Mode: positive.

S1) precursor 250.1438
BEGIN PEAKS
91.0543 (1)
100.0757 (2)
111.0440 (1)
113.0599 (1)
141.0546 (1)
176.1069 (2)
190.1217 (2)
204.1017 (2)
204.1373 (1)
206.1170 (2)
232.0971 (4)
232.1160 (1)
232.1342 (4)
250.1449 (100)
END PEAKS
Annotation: Ion formula C14H20NO3+; adduct and structure open. Observed at 1.6 min.
Peak formulas, by exact mass: 91.0543 = C7H7+; 100.0757 = C5H10NO+; 111.0440 = C6H7O2+; 113.0599 = C6H9O2+; 141.0546 = C7H9O3+; 176.1069 = C11H14NO+ loss of C3H6O2; 190.1217 = C12H16NO+ loss of C2H4O2; 204.1017 = C12H14NO2+ loss of C2H6O; 206.1170 = C12H16NO2+ loss of C2H4O; 232.1342 = C14H18NO2+ loss of H2O; 250.1449 = C14H20NO3+ precursor

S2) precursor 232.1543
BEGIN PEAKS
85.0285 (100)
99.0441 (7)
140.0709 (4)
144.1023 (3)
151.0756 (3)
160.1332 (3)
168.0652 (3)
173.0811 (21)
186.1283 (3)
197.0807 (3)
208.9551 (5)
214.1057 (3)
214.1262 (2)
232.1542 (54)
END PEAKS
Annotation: acylcarnitine; CAR 4:0; C11H21NO4; [M+H]+. Observed at 1.6 min.
Peak formulas, by exact mass: 85.0285 = C4H5O2+; 99.0441 = C5H7O2+; 173.0811 = C8H13O4+ loss of C3H9N; 232.1542 = C11H22NO4+ precursor

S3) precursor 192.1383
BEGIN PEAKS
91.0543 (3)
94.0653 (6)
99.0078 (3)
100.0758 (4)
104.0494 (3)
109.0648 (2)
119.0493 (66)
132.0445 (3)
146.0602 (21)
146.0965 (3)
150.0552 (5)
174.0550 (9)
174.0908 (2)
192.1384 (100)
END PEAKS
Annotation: Ion formula C12H18NO+; adduct and structure open. Class: Benzene and substituted derivatives. Observed at 1.6 min.
Peak formulas, by exact mass: 91.0543 = C7H7+; 94.0653 = C6H8N+ loss of C6H10O; 100.0758 = C5H10NO+ loss of C7H8; 104.0494 = C7H6N+ loss of C5H12O; 119.0493 = C8H7O+ loss of C4H11N; 146.0965 = C10H12N+ loss of C2H6O; 192.1384 = C12H18NO+ precursor

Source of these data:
Source given for the study: environmental samples
Acquired on: Q Exactive
Study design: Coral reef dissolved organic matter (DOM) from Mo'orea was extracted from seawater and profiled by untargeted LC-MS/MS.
Method: Q Exactive LC-MS/MS, PPL extract
Setting: coral reef, Mo'orea
Material: seawater DOM (PPL extract)
Study: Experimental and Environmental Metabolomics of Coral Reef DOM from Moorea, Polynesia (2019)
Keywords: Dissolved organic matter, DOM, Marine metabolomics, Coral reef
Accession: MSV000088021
